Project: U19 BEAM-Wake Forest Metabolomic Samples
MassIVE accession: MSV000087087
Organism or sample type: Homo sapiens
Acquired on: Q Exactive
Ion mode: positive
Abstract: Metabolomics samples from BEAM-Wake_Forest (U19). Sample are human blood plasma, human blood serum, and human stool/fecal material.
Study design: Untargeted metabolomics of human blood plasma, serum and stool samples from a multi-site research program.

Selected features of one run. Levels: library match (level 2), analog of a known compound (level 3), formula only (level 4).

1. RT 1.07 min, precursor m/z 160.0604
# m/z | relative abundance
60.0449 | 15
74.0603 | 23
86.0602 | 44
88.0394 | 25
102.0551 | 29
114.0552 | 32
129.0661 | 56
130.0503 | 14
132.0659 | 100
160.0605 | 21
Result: Composition C6H10NO4+; not identified further. Possibly formed in the source.
Assigned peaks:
- 60.0449 C2H6NO+ (loss of C4H4O3)
- 74.0603 C3H8NO+ (loss of C3H2O3)
- 86.0602 C4H8NO+ (loss of C2H2O3)
- 88.0394 C3H6NO2+ (loss of C3H4O2)
- 102.0551 C4H8NO2+ (loss of C2H2O2)
- 114.0552 C5H8NO2+ (loss of CH2O2)
- 130.0503 C5H8NO3+ (loss of CH2O)
- 132.0659 C5H10NO3+ (loss of CO)
- 160.0605 C6H10NO4+ (precursor)

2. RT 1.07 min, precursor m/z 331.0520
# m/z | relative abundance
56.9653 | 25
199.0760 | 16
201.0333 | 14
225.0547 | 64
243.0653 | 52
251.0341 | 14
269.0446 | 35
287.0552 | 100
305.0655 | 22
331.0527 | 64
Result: No confident match or formula.

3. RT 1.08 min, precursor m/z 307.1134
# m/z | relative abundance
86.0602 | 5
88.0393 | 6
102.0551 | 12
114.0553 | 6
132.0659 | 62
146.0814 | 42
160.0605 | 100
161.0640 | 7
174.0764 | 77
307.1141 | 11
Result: C11H19N2O8+; most likely C11H18N2O8 as [M+H]+. No structure assigned.
Ranked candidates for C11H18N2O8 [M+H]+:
- CC(C(=O)O)N(CCN(CC(=O)O)CC(=O)O)CC(=O)O: 14%
- COC(=O)CN(CCN(CC(=O)O)CC(=O)O)CC(=O)O (in silico): 4%
- CC(CN(CC(=O)O)CC(=O)O)N(CC(=O)O)CC(=O)O: 3%
- something else: 79%
Assigned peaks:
- 86.0602 C4H8NO+
- 88.0393 C3H6NO2+
- 102.0551 C4H8NO2+
- 114.0553 C5H8NO2+ (loss of C6H11NO6)
- 132.0659 C5H10NO3+ (loss of C6H9NO5)
- 146.0814 C6H12NO3+ (loss of C5H7NO5)
- 160.0605 C6H10NO4+ (loss of C5H9NO4)
- 174.0764 C7H12NO4+ (loss of C4H7NO4)
- 307.1141 C11H19N2O8+ (precursor)

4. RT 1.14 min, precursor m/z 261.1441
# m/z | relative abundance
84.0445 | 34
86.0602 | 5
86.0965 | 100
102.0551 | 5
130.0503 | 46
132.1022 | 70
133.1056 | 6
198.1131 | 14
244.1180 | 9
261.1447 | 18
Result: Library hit: gamma-Glutamylleucine; C11H20N2O5; [M+H]+; CC(C)CC(NC(=O)CCC(N)C(=O)O)C(=O)O. Stereochemistry is not determined. Class: Organic acids and derivatives / Carboxylic acids and derivatives.
Assigned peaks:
- 84.0445 C4H6NO+ (loss of C7H15NO4)
- 86.0602 C4H8NO+ (loss of C7H13NO4)
- 86.0965 C5H12N+ (loss of C6H9NO5)
- 102.0551 C4H8NO2+ (loss of C7H13NO3)
- 130.0503 C5H8NO3+ (loss of C6H13NO2)
- 132.1022 C6H14NO2+ (loss of C5H7NO3)
- 198.1131 C10H16NO3+ (loss of CH5NO2)
- 244.1180 C11H18NO5+ (loss of NH3)
- 261.1447 C11H21N2O5+ (precursor)

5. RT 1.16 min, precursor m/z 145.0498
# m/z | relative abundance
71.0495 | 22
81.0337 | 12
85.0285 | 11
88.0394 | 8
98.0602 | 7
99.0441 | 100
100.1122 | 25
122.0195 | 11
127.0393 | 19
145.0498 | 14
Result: Composition C6H9O4+; not identified further.
Assigned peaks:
- 71.0495 C4H7O+ (loss of C2H2O3)
- 81.0337 C5H5O+ (loss of CH2O2 + H2O)
- 85.0285 C4H5O2+ (loss of C2H4O2)
- 99.0441 C5H7O2+ (loss of CH2O2)
- 127.0393 C6H7O3+ (loss of H2O)
- 145.0498 C6H9O4+ (precursor)

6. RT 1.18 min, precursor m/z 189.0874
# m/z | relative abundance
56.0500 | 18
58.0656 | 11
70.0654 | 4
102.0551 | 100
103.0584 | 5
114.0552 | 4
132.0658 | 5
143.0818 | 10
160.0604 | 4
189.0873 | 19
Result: Composition C7H13N2O4+; not identified further. Class: Carboxylic acids and derivatives. Possibly formed in the source.
Assigned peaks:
- 56.0500 C3H6N+ (loss of C4H7NO4)
- 58.0656 C3H8N+ (loss of C4H5NO4)
- 70.0654 C4H8N+ (loss of C3H5NO4)
- 102.0551 C4H8NO2+ (loss of C3H5NO2)
- 114.0552 C5H8NO2+ (loss of C2H5NO2)
- 132.0658 C5H10NO3+ (loss of C2H3NO)
- 143.0818 C6H11N2O2+ (loss of CH2O2)
- 160.0604 C6H10NO4+ (loss of CH3N)
- 189.0873 C7H13N2O4+ (precursor)

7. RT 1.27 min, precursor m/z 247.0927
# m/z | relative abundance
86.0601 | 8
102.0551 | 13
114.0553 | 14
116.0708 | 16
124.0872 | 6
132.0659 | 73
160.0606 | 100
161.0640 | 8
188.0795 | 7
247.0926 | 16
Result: Composition C9H15N2O6+; not identified further.
Ranked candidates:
- O=C(O)CN(CO)CCN(CC(=O)O)CC(=O)O as [M+H-H2O]+: 17%
- C=[N+](CCN(CC(=O)O)CC(=O)O)CC(=O)O as [M]+: 6%
- something else: 77%
Assigned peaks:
- 86.0601 C4H8NO+ (loss of C5H7NO5)
- 102.0551 C4H8NO2+ (loss of C5H7NO4)
- 114.0553 C5H8NO2+ (loss of C4H7NO4)
- 116.0708 C5H10NO2+ (loss of C4H5NO4)
- 132.0659 C5H10NO3+ (loss of C4H5NO3)
- 160.0606 C6H10NO4+ (loss of C3H5NO2)
- 247.0926 C9H15N2O6+ (precursor)

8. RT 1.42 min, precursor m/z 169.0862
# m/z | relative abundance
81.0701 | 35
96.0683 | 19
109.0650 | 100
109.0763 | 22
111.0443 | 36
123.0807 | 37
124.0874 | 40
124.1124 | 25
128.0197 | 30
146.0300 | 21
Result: C9H13O3+; most likely C9H12O3 as [M+H]+. No structure assigned.
Ranked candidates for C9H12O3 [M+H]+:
- 3,5-dimethyl-5-(2-oxopropyl)furan-2-one, CC(=O)CC1(C)C=C(C)C(=O)O1: 10%
- 3-methyl-2-(3-oxobutyl)-2H-furan-5-one, CC(=O)CCC1OC(=O)C=C1C: 9%
- CC(=O)CCC1=C(C)COC1=O (in silico): 6%
- something else: 75%
Assigned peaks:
- 81.0701 C6H9+ (loss of C3H4O3)
- 109.0650 C7H9O+ (loss of C2H4O2)
- 111.0443 C6H7O2+ (loss of C3H6O)
- 123.0807 C8H11O+ (loss of CH2O2)

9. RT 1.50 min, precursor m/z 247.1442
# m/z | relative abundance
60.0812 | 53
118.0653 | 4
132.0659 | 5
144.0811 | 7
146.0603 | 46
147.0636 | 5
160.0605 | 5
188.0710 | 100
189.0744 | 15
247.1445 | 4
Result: [M+H]+, C14H18N2O2, C[N+](C)(C)C(Cc1c[nH]c2ccccc12)C(=O)[O-], Hypaphorine [level 2].
Assigned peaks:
- 60.0812 C3H10N+ protonated trimethylamine
- 118.0653 C8H8N+ from *c1c[nH]c2ccccc12
- 144.0811 C10H10N+ (loss of C4H9NO2)
- 146.0603 C9H8NO+ (loss of C5H11NO)
- 188.0710 C11H10NO2+ (loss of C3H9N)
- 247.1445 C14H19N2O2+ (precursor)

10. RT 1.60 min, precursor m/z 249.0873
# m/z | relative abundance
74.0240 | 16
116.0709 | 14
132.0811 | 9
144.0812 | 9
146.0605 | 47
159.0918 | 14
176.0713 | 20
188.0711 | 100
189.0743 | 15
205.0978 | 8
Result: C12H13N2O4+; most likely C12H12N2O4 as [M+H]+. No structure assigned.
Ranked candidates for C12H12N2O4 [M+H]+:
- 3-(2-amino-2-carboxyethyl)indole-1-carboxylic acid, NC(Cc1cn(C(=O)O)c2ccccc12)C(=O)O: 35%
- 2-(carboxyamino)-3-(1H-indol-3-yl)propanoic acid, O=C(O)NC(Cc1c[nH]c2ccccc12)C(=O)O: 14%
- something else: 51%
Assigned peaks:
- 74.0240 C2H4NO2+ (loss of C10H9NO2)
- 132.0811 C9H10N+ (loss of C3H3NO4)
- 144.0812 C10H10N+ (loss of C2H3NO4)
- 146.0605 C9H8NO+ (loss of C3H5NO3)
- 159.0918 C10H11N2+ (loss of C2H2O4)
- 176.0713 C10H10NO2+ (loss of C2H3NO2)
- 188.0711 C11H10NO2+ (loss of CH3NO2)
- 205.0978 C11H13N2O2+ (loss of CO2)

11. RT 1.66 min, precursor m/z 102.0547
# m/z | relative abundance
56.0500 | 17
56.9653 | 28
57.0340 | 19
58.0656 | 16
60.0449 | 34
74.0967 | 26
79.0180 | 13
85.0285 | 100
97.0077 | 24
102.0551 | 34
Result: Composition C4H8NO2+; not identified further. Possibly formed in the source.
Assigned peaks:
- 56.0500 C3H6N+ (loss of CH2O2)
- 57.0340 C3H5O+ (loss of CH3NO)
- 58.0656 C3H8N+ (loss of CO2)
- 60.0449 C2H6NO+ (loss of C2H2O)
- 85.0285 C4H5O2+ (loss of NH3)
- 102.0551 C4H8NO2+ (precursor)

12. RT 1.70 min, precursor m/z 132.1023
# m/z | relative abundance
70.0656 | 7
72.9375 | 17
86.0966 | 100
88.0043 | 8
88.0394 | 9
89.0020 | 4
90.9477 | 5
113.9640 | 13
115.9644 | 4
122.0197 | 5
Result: C6H14NO2+; most likely C6H13NO2 as [M+H]+. No structure assigned. Class: Carboxylic acids and derivatives.
Ranked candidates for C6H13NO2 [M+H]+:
- Leucine, CC(C)CC(N)C(=O)O: 22%
- Isoleucine, CCC(C)C(N)C(=O)O: 12%
- Norleucine, CCCCC(N)C(=O)O: 5%
- something else: 61%
Assigned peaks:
- 70.0656 C4H8N+ (loss of C2H6O2)
- 86.0966 C5H12N+ (loss of CH2O2)
- 88.0394 C3H6NO2+ (loss of C3H8)

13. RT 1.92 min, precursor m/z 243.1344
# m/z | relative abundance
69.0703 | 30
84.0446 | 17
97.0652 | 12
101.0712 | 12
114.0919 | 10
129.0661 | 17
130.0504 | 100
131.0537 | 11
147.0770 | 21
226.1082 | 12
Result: C11H19N2O4+; most likely C11H18N2O4 as [M+H]+. No structure assigned. Class: Carboxylic acids and derivatives.
Assigned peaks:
- 69.0703 C5H9+ (loss of C6H10N2O4)
- 84.0446 C4H6NO+ (loss of C7H13NO3)
- 97.0652 C6H9O+ (loss of C5H10N2O3)
- 101.0712 C4H9N2O+ (loss of C7H10O3)
- 114.0919 C6H12NO+ (loss of C5H7NO3)
- 129.0661 C5H9N2O2+ (loss of C6H10O2)
- 130.0504 C5H8NO3+ (loss of C6H11NO)
- 147.0770 C5H11N2O3+ (loss of C6H8O)
- 226.1082 C11H16NO4+ (loss of NH3)

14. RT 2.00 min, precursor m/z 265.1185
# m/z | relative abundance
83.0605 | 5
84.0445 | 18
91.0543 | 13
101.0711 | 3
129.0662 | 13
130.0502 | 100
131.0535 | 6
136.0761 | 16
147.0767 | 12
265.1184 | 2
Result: [M+H]+ of Phenylacetylglutamine (C13H16N2O4); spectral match. NC(=O)CCC(NC(=O)Cc1ccccc1)C(=O)O. Class: Carboxylic acids and derivatives.
Assigned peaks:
- 83.0605 C4H7N2+ (loss of C9H10O4)
- 84.0445 C4H6NO+ (loss of C9H11NO3)
- 91.0543 C7H7+ benzyl/tropylium
- 101.0711 C4H9N2O+ (loss of C9H8O3)
- 129.0662 C5H9N2O2+ (loss of C8H8O2)
- 130.0502 C5H8NO3+ from *C(CCC(N)=O)C(=O)O
- 136.0761 C8H10NO+ from *NC(=O)Cc1ccccc1
- 147.0767 C5H11N2O3+ from *NC(CCC(N)=O)C(=O)O
- 265.1184 C13H17N2O4+ (precursor)

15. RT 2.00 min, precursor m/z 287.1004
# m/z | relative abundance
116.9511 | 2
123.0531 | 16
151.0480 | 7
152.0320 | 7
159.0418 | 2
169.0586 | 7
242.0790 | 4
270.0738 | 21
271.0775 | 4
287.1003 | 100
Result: Putatively Phenylacetylglutamine (C13H16N2O4, [M+Na]+): NC(=O)CCC(NC(=O)Cc1ccccc1)C(=O)O. Class: Organic acids and derivatives / Carboxylic acids and derivatives.
Assigned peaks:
- 123.0531 C4H8N2NaO+ (loss of C9H8O3)
- 151.0480 C5H8N2NaO2+ (loss of C8H8O2)
- 152.0320 C5H7NNaO3+ (loss of C8H9NO)
- 169.0586 C5H10N2NaO3+ (loss of C8H6O)
- 270.0738 C13H13NNaO4+ (loss of NH3)
- 287.1003 C13H16N2NaO4+ (precursor)

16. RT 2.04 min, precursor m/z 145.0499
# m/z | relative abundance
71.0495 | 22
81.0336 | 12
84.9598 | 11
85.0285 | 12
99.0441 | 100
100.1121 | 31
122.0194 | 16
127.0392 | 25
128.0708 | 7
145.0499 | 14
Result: Composition C6H9O4+; not identified further.
Assigned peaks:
- 71.0495 C4H7O+ (loss of C2H2O3)
- 81.0336 C5H5O+ (loss of CH2O2 + H2O)
- 85.0285 C4H5O2+ (loss of C2H4O2)
- 99.0441 C5H7O2+ (loss of CH2O2)
- 127.0392 C6H7O3+ (loss of H2O)
- 145.0499 C6H9O4+ (precursor)

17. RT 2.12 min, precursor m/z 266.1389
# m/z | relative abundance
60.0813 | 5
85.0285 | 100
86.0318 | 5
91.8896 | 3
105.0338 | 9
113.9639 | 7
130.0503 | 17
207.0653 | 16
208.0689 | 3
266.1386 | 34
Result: Composition C14H20NO4+; not identified further.
Assigned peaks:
- 60.0813 C3H10N+
- 85.0285 C4H5O2+ (loss of C10H15NO2)
- 105.0338 C7H5O+ (loss of C7H15NO3)
- 130.0503 C5H8NO3+ (loss of C9H12O)
- 207.0653 C11H11O4+ (loss of C3H9N)
- 266.1386 C14H20NO4+ (precursor)

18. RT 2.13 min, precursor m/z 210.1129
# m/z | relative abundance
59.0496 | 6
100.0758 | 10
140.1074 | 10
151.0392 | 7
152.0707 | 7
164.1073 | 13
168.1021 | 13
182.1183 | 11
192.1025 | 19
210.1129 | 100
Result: Composition C11H16NO3+; not identified further.
Assigned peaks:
- 59.0496 C3H7O+ (loss of C8H9NO2)
- 100.0758 C5H10NO+ (loss of C6H6O2)
- 140.1074 C8H14NO+ (loss of C3H2O2)
- 151.0392 C8H7O3+ (loss of C3H9N)
- 152.0707 C8H10NO2+ (loss of C3H6O)
- 164.1073 C10H14NO+ (loss of CH2O2)
- 168.1021 C9H14NO2+ (loss of C2H2O)
- 182.1183 C10H16NO2+ (loss of CO)
- 192.1025 C11H14NO2+ (loss of H2O)
- 210.1129 C11H16NO3+ (precursor)

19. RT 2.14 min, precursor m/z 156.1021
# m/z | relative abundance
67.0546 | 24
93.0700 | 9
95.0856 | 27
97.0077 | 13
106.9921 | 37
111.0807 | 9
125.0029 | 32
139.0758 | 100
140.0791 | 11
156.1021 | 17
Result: Composition C8H14NO2+; not identified further.
Assigned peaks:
- 67.0546 C5H7+ (loss of C3H7NO2)
- 93.0700 C7H9+ (loss of CH5NO2)
- 95.0856 C7H11+ (loss of CH3NO2)
- 111.0807 C7H11O+ (loss of CH3NO)
- 139.0758 C8H11O2+ (loss of NH3)
- 156.1021 C8H14NO2+ (precursor)

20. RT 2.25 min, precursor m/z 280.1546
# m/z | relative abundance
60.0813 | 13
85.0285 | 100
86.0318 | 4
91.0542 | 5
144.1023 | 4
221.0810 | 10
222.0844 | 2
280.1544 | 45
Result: [M]+, C15H22NO4, C[N+](C)(C)CC(CC(=O)O)OC(=O)Cc1ccccc1, Phenylacetyl-carnitine [level 2].
Assigned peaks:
- 60.0813 C3H10N+ protonated trimethylamine
- 85.0285 C4H5O2+ acylcarnitine marker
- 91.0542 C7H7+ benzyl/tropylium
- 144.1023 C7H14NO2+ (loss of C8H8O2)
- 221.0810 C12H13O4+ from *CC(CC(=O)O)OC(=O)Cc1ccccc1
- 280.1544 C15H22NO4+ (precursor)

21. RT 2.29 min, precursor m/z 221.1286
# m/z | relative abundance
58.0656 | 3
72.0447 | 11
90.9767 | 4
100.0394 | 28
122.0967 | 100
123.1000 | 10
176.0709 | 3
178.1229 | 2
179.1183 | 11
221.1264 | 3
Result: C12H17N2O2+; most likely C12H16N2O2 as [M+H]+. No structure assigned. Class: Carboxylic acids and derivatives.
Assigned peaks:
- 72.0447 C3H6NO+ (loss of C9H11NO)
- 100.0394 C4H6NO2+ (loss of C8H11N)
- 122.0967 C8H12N+ (loss of C4H5NO2)
- 179.1183 C10H15N2O+ (loss of C2H2O)
- 221.1264 C12H17N2O2+ (precursor)

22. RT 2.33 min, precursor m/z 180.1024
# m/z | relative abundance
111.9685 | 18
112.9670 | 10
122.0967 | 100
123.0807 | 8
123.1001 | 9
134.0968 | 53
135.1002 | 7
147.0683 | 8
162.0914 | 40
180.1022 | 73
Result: C10H14NO2+; most likely C10H13NO2 as [M+H]+. No structure assigned. Class: Benzene and substituted derivatives.
Assigned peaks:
- 122.0967 C8H12N+ (loss of C2H2O2)
- 123.0807 C8H11O+ (loss of C2H3NO)
- 134.0968 C9H12N+ (loss of CH2O2)
- 162.0914 C10H12NO+ (loss of H2O)
- 180.1022 C10H14NO2+ (precursor)

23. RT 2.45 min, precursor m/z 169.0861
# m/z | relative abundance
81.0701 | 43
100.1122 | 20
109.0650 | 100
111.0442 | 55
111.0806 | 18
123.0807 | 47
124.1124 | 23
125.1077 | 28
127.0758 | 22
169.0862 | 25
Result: C9H13O3+; most likely C9H12O3 as [M+H]+. No structure assigned.
Ranked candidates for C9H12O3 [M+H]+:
- 3,5-dimethyl-5-(2-oxopropyl)furan-2-one, CC(=O)CC1(C)C=C(C)C(=O)O1: 11%
- 3-methyl-2-(3-oxobutyl)-2H-furan-5-one, CC(=O)CCC1OC(=O)C=C1C: 9%
- 2-(3-oxobutyl)cyclopentane-1,3-dione, CC(=O)CCC1C(=O)CCC1=O: 4%
- CC(=O)CCC1=C(C)COC1=O (in silico): 4%
- something else: 72%
Assigned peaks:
- 81.0701 C6H9+ (loss of C3H4O3)
- 109.0650 C7H9O+ (loss of C2H4O2)
- 111.0442 C6H7O2+ (loss of C3H6O)
- 111.0806 C7H11O+ (loss of C2H2O2)
- 123.0807 C8H11O+ (loss of CH2O2)
- 127.0758 C7H11O2+ (loss of C2H2O)
- 169.0862 C9H13O3+ (precursor)

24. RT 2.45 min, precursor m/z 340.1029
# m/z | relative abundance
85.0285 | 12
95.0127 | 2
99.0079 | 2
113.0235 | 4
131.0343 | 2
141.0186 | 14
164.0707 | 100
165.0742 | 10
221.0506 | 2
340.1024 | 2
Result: C15H18NO8+; most likely C15H17NO8 as [M+H]+. No structure assigned. Class: Organooxygen compounds.
Ranked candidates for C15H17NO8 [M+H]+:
- O=C1CCc2cc(OC3OC(C(=O)O)C(O)C(O)C3O)ccc2N1: 29%
- C=CC(=O)Nc1ccc(OC2OC(C(=O)O)C(O)C(O)C2O)cc1: 4%
- 5-Hydroxy-6-methoxyindole glucuronide, COc1cc2[nH]ccc2cc1OC1OC(C(=O)O)C(O)C(O)C1O: 4%
- something else: 63%
Assigned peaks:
- 85.0285 C4H5O2+
- 113.0235 C5H5O3+
- 141.0186 C6H5O4+ (loss of C9H13NO4)
- 164.0707 C9H10NO2+ (loss of C6H8O6)
- 340.1024 C15H18NO8+ (precursor)

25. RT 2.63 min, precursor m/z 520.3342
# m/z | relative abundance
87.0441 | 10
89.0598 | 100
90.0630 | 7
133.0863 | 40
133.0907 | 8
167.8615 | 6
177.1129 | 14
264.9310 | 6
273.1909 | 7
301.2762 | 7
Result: undecaethylene glycol, OCCOCCOCCOCCOCCOCCOCCOCCOCCOCCOCCO; C22H46O12, [M+NH4]+. No standard was run. Class: Organooxygen compounds.
Ranked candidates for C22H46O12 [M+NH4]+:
- undecaethylene glycol, OCCOCCOCCOCCOCCOCCOCCOCCOCCOCCOCCO: 93%
- something else: 7%
Assigned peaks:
- 87.0441 C4H7O2+
- 89.0598 C4H9O2+ from *CCOCCO
- 133.0863 C6H13O3+ from *CCOCCOCCO
- 177.1129 C8H17O4+ from *CCOCCOCCOCCO

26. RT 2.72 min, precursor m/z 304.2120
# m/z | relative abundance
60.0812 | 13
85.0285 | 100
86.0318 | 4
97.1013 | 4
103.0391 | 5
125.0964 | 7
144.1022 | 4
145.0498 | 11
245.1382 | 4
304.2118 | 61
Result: acylcarnitine; CAR 8:0;O; C15H29NO5; [M+H]+.
Assigned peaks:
- 60.0812 C3H10N+
- 85.0285 C4H5O2+
- 103.0391 C4H7O3+
- 125.0964 C8H13O+ (loss of C7H17NO4)
- 145.0498 C6H9O4+ (loss of C9H21NO)
- 304.2118 C15H30NO5+ (precursor)

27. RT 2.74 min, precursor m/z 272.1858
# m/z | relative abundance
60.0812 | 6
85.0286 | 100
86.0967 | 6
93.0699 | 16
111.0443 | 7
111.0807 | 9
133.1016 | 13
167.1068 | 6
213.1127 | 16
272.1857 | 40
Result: Level 3: CAR 7:1 | C14H25NO4 | [M+H]+. The chain is known only by its carbons and double bonds.
Assigned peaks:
- 60.0812 C3H10N+
- 85.0286 C4H5O2+ (loss of C10H21NO2)
- 86.0967 C5H12N+ (loss of C9H14O4)
- 93.0699 C7H9+ (loss of C7H17NO4)
- 111.0443 C6H7O2+ (loss of C8H19NO2)
- 111.0807 C7H11O+ (loss of C7H15NO3)
- 133.1016 C10H13+ (loss of C4H13NO4)
- 167.1068 C10H15O2+ (loss of C4H11NO2)
- 213.1127 C11H17O4+ (loss of C3H9N)
- 272.1857 C14H26NO4+ (precursor)

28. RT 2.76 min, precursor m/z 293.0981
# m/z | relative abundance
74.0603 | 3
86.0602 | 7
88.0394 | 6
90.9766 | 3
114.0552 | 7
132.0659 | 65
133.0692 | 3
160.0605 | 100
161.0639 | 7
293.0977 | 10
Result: [M+H]+ of EDTA (C10H16N2O8); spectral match. O=C(O)CN(CCN(CC(=O)O)CC(=O)O)CC(=O)O.
Assigned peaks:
- 74.0603 C3H8NO+
- 86.0602 C4H8NO+
- 88.0394 C3H6NO2+
- 114.0552 C5H8NO2+ (loss of C5H9NO6)
- 132.0659 C5H10NO3+ (loss of C5H7NO5)
- 160.0605 C6H10NO4+ from *CCN(CC(=O)O)CC(=O)O
- 293.0977 C10H17N2O8+ (precursor)

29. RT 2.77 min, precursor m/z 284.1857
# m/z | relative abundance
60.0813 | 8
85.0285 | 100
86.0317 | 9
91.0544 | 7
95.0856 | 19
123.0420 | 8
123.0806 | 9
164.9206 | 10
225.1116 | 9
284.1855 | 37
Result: Fragments are those of a acylcarnitine. Mass fits CAR 8:2, C15H25NO4, as [M+H]+.
Assigned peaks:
- 60.0813 C3H10N+
- 85.0285 C4H5O2+ (loss of C11H21NO2)
- 91.0544 C7H7+ (loss of C8H19NO4)
- 95.0856 C7H11+ (loss of C8H15NO4)
- 123.0806 C8H11O+ (loss of C7H15NO3)
- 225.1116 C12H17O4+ (loss of C3H9N)
- 284.1855 C15H26NO4+ (precursor)

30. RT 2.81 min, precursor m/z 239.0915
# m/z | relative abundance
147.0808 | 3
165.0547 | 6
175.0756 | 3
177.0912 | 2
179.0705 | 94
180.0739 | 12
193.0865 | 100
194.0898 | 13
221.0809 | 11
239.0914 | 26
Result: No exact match. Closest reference: 3-hydroxy-4,6-nonadienoic acid, CCC=CC=CC(O)CC(=O)O ([M+H-H2O]+ 153.0910), shifted by +86.0004 (+C3H2O3). That gives C12H15O5+. The link is tentative.
Assigned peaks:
- 165.0547 C9H9O3+ (loss of C3H6O2)
- 179.0705 C10H11O3+ (loss of C2H4O2)
- 193.0865 C11H13O3+ (loss of CH2O2)
- 221.0809 C12H13O4+ (loss of H2O)
- 239.0914 C12H15O5+ (precursor)

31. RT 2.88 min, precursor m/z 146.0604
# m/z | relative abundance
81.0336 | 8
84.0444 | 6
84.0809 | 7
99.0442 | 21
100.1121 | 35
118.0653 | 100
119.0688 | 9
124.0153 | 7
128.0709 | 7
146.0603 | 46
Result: Composition C9H8NO+; not identified further.
Assigned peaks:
- 81.0336 C5H5O+ (loss of C4H3N)
- 118.0653 C8H8N+ (loss of CO)
- 146.0603 C9H8NO+ (precursor)

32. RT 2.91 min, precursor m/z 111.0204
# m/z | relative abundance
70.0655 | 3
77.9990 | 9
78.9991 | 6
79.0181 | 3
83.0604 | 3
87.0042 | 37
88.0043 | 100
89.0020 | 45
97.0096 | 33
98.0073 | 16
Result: No annotation.

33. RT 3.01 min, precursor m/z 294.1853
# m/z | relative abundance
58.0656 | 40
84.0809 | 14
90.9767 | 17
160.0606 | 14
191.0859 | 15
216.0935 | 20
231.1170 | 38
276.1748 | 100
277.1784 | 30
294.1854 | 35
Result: C20H24NO+; most likely C20H23NO as [M+H]+. No structure assigned.
Ranked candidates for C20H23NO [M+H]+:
- E-10-Hydroxyamitriptyline, CN(C)CCC=C1c2ccccc2CC(O)c2ccccc21: 61%
- CN(C)CCCC1(O)c2ccccc2C=Cc2ccccc21: 5%
- something else: 34%
Assigned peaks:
- 58.0656 C3H8N+
- 84.0809 C5H10N+
- 191.0859 C15H11+ (loss of C5H13NO)
- 216.0935 C17H12+•
- 231.1170 C18H15+ (loss of C2H9NO)
- 276.1748 C20H22N+ (loss of H2O)
- 294.1854 C20H24NO+ (precursor)

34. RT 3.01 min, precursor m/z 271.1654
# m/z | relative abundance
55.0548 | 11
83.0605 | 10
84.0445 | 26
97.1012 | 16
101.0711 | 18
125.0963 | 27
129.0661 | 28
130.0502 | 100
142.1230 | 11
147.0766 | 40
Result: C13H23N2O4+; most likely C13H22N2O4 as [M+H]+. No structure assigned. Class: Carboxylic acids and derivatives.
Assigned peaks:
- 55.0548 C4H7+
- 83.0605 C4H7N2+ (loss of C9H16O4)
- 84.0445 C4H6NO+ (loss of C9H17NO3)
- 97.1012 C7H13+ (loss of C6H10N2O4)
- 101.0711 C4H9N2O+ (loss of C9H14O3)
- 125.0963 C8H13O+ (loss of C5H10N2O3)
- 129.0661 C5H9N2O2+ (loss of C8H14O2)
- 130.0502 C5H8NO3+ (loss of C8H15NO)
- 142.1230 C8H16NO+ (loss of C5H7NO3)
- 147.0766 C5H11N2O3+ (loss of C8H12O)

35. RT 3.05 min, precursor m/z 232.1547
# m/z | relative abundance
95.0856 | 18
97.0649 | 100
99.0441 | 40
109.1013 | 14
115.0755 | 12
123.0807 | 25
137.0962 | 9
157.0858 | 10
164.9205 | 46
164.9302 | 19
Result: C11H22NO4+; most likely C11H18O4 as [M+NH4]+. No structure assigned.
Assigned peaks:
- 95.0856 C7H11+ (loss of C4H11NO4)
- 97.0649 C6H9O+ (loss of C5H13NO3)
- 99.0441 C5H7O2+ (loss of C6H15NO2)
- 109.1013 C8H13+ (loss of C3H9NO4)
- 115.0755 C6H11O2+ (loss of C5H11NO2)
- 123.0807 C8H11O+ (loss of C3H11NO3)
- 137.0962 C9H13O+ (loss of C2H9NO3)
- 157.0858 C8H13O3+ (loss of C3H9NO)

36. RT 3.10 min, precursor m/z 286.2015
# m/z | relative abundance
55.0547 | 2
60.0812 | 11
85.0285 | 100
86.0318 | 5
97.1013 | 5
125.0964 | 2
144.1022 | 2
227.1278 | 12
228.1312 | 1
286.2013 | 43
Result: Composition C15H28NO4+; not identified further.
Assigned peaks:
- 60.0812 C3H10N+
- 85.0285 C4H5O2+
- 97.1013 C7H13+ (loss of C8H15NO4)
- 227.1278 C12H19O4+ (loss of C3H9N)
- 286.2013 C15H28NO4+ (precursor)

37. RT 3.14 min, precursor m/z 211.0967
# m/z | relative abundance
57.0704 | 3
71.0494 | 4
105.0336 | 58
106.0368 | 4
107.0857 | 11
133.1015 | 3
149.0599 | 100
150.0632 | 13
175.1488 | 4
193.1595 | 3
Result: C11H15O4+; most likely C11H14O4 as [M+H]+. No structure assigned. Class: Benzene and substituted derivatives.
Ranked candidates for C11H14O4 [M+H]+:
- 2-(2-Hydroxyethoxy)ethyl benzoate, O=C(OCCOCCO)c1ccccc1: 59%
- something else: 41%
Assigned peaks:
- 105.0336 C7H5O+ (loss of C4H10O3)
- 107.0857 C8H11+ (loss of C3H4O4)
- 149.0599 C9H9O2+ (loss of C2H6O2)

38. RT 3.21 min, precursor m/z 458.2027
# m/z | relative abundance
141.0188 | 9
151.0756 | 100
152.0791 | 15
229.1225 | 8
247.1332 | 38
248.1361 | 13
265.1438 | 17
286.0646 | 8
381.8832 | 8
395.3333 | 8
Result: C21H32NO10+; most likely C21H28O10 as [M+NH4]+. No structure assigned. Class: Organooxygen compounds.
Ranked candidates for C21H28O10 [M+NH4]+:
- gamma-CEHC glucuronide, Cc1c(OC2OC(C(=O)O)C(O)C(O)C2O)cc2c(c1C)OC(C)(CCC(=O)O)CC2: 45%
- something else: 55%
Assigned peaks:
- 141.0188 C6H5O4+
- 151.0756 C9H11O2+
- 229.1225 C15H17O2+
- 247.1332 C15H19O3+
- 265.1438 C15H21O4+ (loss of C6H11NO6)
